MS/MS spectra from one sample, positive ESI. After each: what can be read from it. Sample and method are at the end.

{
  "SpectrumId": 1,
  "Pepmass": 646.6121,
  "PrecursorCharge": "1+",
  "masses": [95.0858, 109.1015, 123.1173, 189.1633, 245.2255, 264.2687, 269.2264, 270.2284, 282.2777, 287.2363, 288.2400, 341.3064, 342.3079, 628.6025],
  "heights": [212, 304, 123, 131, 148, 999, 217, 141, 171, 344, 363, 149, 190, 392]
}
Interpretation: Lipid: Cer 18:1;O2/24:2 (C42H79NO3, [M+H]+). Double-bond positions are not determined. RT = 3761 s.
Assigned peaks: 95.0858: C7H11+; 109.1015: C8H13+; 123.1173: C9H15+; 189.1633: C14H21+; 245.2255: C18H29+; 264.2687: C18H34N+; 269.2264: C20H29+; 282.2777: C18H36NO+; 287.2363: C20H31O+; 341.3064: C21H41O3+; 628.6025: C42H78NO2+ (H2O lost)

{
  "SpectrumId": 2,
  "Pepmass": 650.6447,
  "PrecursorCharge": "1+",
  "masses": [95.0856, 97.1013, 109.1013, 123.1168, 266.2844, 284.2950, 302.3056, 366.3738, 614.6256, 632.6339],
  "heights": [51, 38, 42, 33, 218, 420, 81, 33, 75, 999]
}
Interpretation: C42H84NO3+; most likely C42H83NO3 as [M+H]+. No structure assigned. Likely class: Sphingolipids. Estimated probability 1.00. RT = 3764 s.
Assigned peaks: 95.0856: C7H11+; 109.1013: C8H13+; 266.2844: C18H36N+; 284.2950: C18H38NO+; 302.3056: C18H40NO2+; 614.6256: C42H80NO+ (2 H2O lost); 632.6339: C42H82NO2+ (H2O lost)

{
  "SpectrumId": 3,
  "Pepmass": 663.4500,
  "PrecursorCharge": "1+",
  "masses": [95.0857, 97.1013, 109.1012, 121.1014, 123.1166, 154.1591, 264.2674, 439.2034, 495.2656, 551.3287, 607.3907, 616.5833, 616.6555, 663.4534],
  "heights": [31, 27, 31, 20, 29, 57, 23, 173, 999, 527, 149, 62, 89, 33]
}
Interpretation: [M+H]+ of Tris(2,4-di-tert-butylphenyl)phosphate (C42H63O4P); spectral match. c1(C(C)(C)C)ccc(OP(=O)(Oc2ccc(C(C)(C)C)cc2C(C)(C)C)Oc2ccc(C(C)(C)C)cc2C(C)(C)C)c(C(C)(C)C)c1. Belongs to Organic acids and derivatives > Organic phosphoric acids and derivatives. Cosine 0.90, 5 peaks. RT = 3777 s.
Assigned peaks: 439.2034: C26H32O4P+; 495.2656: C30H40O4P+; 551.3287: C34H48O4P+; 607.3907: C38H56O4P+ (C4H8 lost); 663.4534: precursor

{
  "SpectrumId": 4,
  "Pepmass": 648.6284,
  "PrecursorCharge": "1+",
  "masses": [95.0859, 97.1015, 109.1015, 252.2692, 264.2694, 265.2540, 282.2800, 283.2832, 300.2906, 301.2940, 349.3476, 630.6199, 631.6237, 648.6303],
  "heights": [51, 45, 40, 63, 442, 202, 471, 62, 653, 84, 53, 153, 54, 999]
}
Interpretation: Level 3: Cer 18:1;O2/24:1 | C42H81NO3 | [M+H]+. RT = 3789 s.
Assigned peaks: 95.0859: C7H11+; 97.1015: C7H13+; 109.1015: C8H13+; 252.2692: C17H34N+; 264.2694: C18H34N+; 265.2540: C18H33O+; 282.2800: C18H36NO+; 300.2906: C18H38NO2+; 349.3476: C24H45O+; 630.6199: C42H80NO2+ (H2O lost); 648.6303: precursor

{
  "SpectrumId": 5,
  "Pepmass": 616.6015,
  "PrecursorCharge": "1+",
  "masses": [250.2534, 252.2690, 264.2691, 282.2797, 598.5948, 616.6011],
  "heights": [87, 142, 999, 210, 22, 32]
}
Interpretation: The ion is C41H78NO2+. Estimated probability 0.99. RT = 3798 s.
Assigned peaks: 250.2534: C17H32N+; 252.2690: C17H34N+; 264.2691: C18H34N+; 282.2797: C18H36NO+; 616.6011: precursor

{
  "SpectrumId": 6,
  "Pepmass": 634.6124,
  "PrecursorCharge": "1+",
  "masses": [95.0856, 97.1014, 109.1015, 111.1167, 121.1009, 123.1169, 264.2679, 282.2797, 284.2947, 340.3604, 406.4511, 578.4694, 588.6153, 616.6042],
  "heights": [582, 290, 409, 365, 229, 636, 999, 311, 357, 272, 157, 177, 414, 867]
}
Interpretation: Lipid: Cer 18:1;O2/23:1 (C41H79NO3, [M+H]+). RT = 3799 s.
Assigned peaks: 95.0856: C7H11+; 97.1014: C7H13+; 109.1015: C8H13+; 111.1167: C8H15+; 121.1009: C9H13+; 123.1169: C9H15+; 264.2679: C18H34N+; 282.2797: C18H36NO+; 284.2947: C18H38NO+; 616.6042: C41H78NO2+ (H2O lost)

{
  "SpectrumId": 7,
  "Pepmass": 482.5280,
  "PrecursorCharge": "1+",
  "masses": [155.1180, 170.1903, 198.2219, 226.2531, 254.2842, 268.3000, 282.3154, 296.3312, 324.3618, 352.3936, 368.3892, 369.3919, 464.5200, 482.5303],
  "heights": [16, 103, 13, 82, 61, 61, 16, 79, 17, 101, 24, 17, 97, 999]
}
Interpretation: C32H68NO+; most likely C32H67NO as [M+H]+. No structure assigned. Likely class: Organonitrogen compounds. Estimated probability 0.95. RT = 3799 s.
Chance of each structure for C32H67NO [M+H]+: CCCCCCCCCCCCCCCCCC[NH+]([O-])CCCCCCCCCCCCCC (in silico), p=0.07; N,N-dihexadecylhydroxylamine, CCCCCCCCCCCCCCCCN(O)CCCCCCCCCCCCCCCC, p=0.06; something else, p=0.87
Assigned peaks: 170.1903: C11H24N+; 198.2219: C13H28N+; 226.2531: C15H32N+; 254.2842: C17H36N+; 268.3000: C18H38N+; 282.3154: C19H40N+; 296.3312: C20H42N+; 324.3618: C22H46N+; 352.3936: C24H50N+; 368.3892: C24H50NO+; 464.5200: C32H66N+ (H2O lost); 482.5303: precursor

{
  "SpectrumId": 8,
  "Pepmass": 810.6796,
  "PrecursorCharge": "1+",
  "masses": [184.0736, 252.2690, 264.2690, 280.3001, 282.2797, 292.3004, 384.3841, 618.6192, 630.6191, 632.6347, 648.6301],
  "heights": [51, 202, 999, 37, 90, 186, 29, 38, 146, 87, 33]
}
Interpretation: Head-group and chain ions give hexosylceramide: HexCer 18:1;O2/24:1, C48H91NO8, [M+H]+. Double-bond positions are not determined. RT = 3800 s.
Assigned peaks: 252.2690: C17H34N+; 264.2690: C18H34N+; 282.2797: C18H36NO+; 292.3004: C20H38N+; 630.6191: C42H80NO2+; 632.6347: C42H82NO2+

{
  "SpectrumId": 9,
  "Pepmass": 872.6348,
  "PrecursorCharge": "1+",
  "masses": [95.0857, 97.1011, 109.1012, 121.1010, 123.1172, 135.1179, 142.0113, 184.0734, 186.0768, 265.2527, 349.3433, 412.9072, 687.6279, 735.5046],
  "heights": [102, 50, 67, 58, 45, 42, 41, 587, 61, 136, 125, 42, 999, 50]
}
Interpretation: [M+H]+ of PS 42:2, C48H90NO10P (rule-based lipid annotation). Only the total of carbons and double bonds is known. RT = 3807 s.
Assigned peaks: 95.0857: C7H11+; 97.1011: C7H13+; 109.1012: C8H13+; 121.1010: C9H13+; 123.1172: C9H15+; 135.1179: C10H15+; 265.2527: C18H33O+; 687.6279: C45H83O4+

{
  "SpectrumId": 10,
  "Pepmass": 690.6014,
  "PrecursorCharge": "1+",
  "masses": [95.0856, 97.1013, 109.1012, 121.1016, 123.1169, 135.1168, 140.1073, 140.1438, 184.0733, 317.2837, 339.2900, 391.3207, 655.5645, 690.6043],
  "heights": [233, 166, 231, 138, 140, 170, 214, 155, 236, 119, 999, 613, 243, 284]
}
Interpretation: The ion is C43H80NO5+. Likely class: Glycerolipids. Estimated probability 1.00. RT = 3808 s.
Assigned peaks: 95.0856: C7H11+; 97.1013: C7H13+; 109.1012: C8H13+; 121.1016: C9H13+; 123.1169: C9H15+; 135.1168: C10H15+; 184.0733: C9H12O4+•; 317.2837: C22H37O+; 339.2900: C21H39O3+; 391.3207: C25H43O3+; 655.5645: C43H75O4+ (H2O + NH3 lost); 690.6043: precursor

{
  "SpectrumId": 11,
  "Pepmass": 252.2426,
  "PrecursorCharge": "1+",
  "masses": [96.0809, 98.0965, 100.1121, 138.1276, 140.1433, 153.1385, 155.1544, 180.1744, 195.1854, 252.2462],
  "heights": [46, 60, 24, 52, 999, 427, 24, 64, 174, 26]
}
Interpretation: C15H30N3+; most likely C15H29N3 as [M+H]+. No structure assigned. Estimated probability 0.98. RT = 3811 s.
Assigned peaks: 96.0809: C6H10N+; 98.0965: C6H12N+; 138.1276: C9H16N+; 140.1433: C9H18N+; 153.1385: C9H17N2+ (C6H13N lost); 180.1744: C12H22N+ (C3H8N2 lost); 195.1854: C12H23N2+ (C3H7N lost); 252.2462: precursor

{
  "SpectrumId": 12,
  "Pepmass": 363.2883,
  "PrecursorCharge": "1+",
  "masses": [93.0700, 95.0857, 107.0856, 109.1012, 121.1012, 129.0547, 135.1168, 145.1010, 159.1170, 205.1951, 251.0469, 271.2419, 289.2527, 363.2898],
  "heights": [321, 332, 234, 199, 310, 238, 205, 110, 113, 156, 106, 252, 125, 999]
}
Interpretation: [M+H-H2O]+ of MG 20:3, C23H40O4. Estimated probability 0.92. RT = 3812 s.
Assigned peaks: 93.0700: C7H9+; 95.0857: C7H11+; 107.0856: C8H11+; 109.1012: C8H13+; 121.1012: C9H13+; 129.0547: C6H9O3+; 135.1168: C10H15+; 145.1010: C11H13+; 159.1170: C12H15+; 205.1951: C15H25+; 271.2419: C20H31+ (C3H8O3 lost); 289.2527: C20H33O+ (C3H6O2 lost); 363.2898: precursor

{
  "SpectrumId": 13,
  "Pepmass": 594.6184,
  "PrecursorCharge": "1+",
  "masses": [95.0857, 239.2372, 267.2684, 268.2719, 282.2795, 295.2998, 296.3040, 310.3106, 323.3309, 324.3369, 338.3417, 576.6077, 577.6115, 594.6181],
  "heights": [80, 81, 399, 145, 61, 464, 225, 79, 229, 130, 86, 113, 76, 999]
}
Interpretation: Formula C39H79NO2 ([M+H]+), rings plus double bonds: 1. No structure assigned. RT = 3817 s.
Assigned peaks: 95.0857: C7H11+; 239.2372: C16H31O+; 267.2684: C18H35O+; 282.2795: C18H36NO+; 295.2998: C20H39O+; 310.3106: C20H40NO+; 323.3309: C22H43O+; 338.3417: C22H44NO+; 576.6077: C39H78NO+ (H2O lost); 594.6181: precursor

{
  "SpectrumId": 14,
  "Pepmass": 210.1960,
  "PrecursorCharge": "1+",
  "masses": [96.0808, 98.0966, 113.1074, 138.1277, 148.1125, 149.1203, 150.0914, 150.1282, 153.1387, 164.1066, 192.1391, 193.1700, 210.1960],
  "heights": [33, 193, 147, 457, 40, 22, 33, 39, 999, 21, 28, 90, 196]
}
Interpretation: C12H24N3+; most likely C12H23N3 as [M+H]+. No structure assigned. Estimated probability 0.85. RT = 3819 s.
Assigned peaks: 98.0966: C6H12N+; 113.1074: C6H13N2+ (C6H11N lost); 138.1277: C9H16N+ (C3H8N2 lost); 153.1387: C9H17N2+ (C3H7N lost); 193.1700: C12H21N2+ (NH3 lost); 210.1960: precursor

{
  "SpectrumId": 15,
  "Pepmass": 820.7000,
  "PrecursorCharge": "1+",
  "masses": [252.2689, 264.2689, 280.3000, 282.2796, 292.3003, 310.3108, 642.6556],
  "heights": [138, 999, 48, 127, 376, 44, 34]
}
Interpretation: C50H94NO7+; most likely C50H95NO8 as [M+H-H2O]+. No structure assigned. Likely class: Sphingolipids. Estimated probability 0.97. RT = 3833 s.
Assigned peaks: 252.2689: C17H34N+; 264.2689: C18H34N+; 280.3000: C19H38N+; 282.2796: C18H36NO+; 292.3003: C20H38N+; 310.3108: C20H40NO+

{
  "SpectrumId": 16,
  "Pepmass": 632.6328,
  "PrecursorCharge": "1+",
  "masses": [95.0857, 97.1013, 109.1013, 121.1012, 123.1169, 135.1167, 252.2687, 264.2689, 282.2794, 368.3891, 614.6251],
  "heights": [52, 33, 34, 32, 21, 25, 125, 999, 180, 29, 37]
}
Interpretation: Cer 18:1;O2/24:0, C42H83NO3, [M+H-H2O]+; ceramide by its class-specific fragments. RT = 3844 s.
Assigned peaks: 95.0857: C7H11+; 252.2687: C17H34N+; 264.2689: C18H34N+; 282.2794: C18H36NO+

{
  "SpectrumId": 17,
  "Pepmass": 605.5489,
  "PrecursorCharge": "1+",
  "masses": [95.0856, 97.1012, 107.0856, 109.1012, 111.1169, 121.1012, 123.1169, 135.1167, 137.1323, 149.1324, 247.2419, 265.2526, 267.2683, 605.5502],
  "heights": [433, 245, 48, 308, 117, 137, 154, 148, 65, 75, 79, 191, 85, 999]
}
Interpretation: C39H73O4+; most likely C39H74O5 as [M+H-H2O]+. No structure assigned. Likely class: Glycerolipids. Estimated probability 0.95. RT = 3846 s.
Assigned peaks: 95.0856: C7H11+; 97.1012: C7H13+; 107.0856: C8H11+; 109.1012: C8H13+; 111.1169: C8H15+; 121.1012: C9H13+; 123.1169: C9H15+; 135.1167: C10H15+; 137.1323: C10H17+; 149.1324: C11H17+; 247.2419: C18H31+; 265.2526: C18H33O+; 267.2683: C18H35O+; 605.5502: precursor

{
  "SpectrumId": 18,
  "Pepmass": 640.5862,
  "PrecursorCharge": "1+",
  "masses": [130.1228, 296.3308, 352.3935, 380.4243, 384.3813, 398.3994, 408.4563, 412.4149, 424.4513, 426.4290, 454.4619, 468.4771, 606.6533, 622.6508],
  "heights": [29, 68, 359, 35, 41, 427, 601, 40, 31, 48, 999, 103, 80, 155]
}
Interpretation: The ion is C39H78NO5+. Estimated probability 0.99. RT = 3851 s.
Assigned peaks: 296.3308: C20H42N+; 352.3935: C24H50N+; 384.3813: C24H50NO2+; 398.3994: C25H52NO2+; 408.4563: C28H58N+; 426.4290: C27H56NO2+; 454.4619: C29H60NO2+; 468.4771: C30H62NO2+

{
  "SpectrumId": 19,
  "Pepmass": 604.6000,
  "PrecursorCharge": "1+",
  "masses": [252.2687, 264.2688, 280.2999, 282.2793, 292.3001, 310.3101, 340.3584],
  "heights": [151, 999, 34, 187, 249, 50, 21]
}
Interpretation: Fragments are those of a ceramide. Mass fits Cer 18:1;O2/22:0, C40H79NO3, as [M+H-H2O]+. RT = 3853 s.
Assigned peaks: 252.2687: C17H34N+; 264.2688: C18H34N+; 282.2793: C18H36NO+; 292.3001: C20H38N+; 310.3101: C20H40NO+

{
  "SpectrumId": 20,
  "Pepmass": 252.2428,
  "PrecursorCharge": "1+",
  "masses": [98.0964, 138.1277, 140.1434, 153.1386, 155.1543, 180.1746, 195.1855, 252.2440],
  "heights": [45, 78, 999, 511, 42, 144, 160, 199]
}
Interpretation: C15H30N3+; most likely C15H29N3 as [M+H]+. No structure assigned. Estimated probability 0.98. RT = 3879 s.
Assigned peaks: 98.0964: C6H12N+; 138.1277: C9H16N+; 140.1434: C9H18N+; 153.1386: C9H17N2+ (C6H13N lost); 155.1543: C9H19N2+ (C6H11N lost); 180.1746: C12H22N+ (C3H8N2 lost); 195.1855: C12H23N2+ (C3H7N lost); 252.2440: precursor

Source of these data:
Organism or sample type: Homo sapiens
MS platform: LTQ Orbitrap Velos
Preparation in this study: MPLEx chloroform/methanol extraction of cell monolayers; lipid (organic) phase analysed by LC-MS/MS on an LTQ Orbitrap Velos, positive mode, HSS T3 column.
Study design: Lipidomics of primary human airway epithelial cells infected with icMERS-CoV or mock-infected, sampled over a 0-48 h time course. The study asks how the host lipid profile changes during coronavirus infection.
Sample metadata: material: primary human airway epithelial cells; method: lipidomics LC-MS/MS positive mode, HSS T3 column, LTQ Orbitrap Velos; treatment: mock infection; time: 24 h
Study: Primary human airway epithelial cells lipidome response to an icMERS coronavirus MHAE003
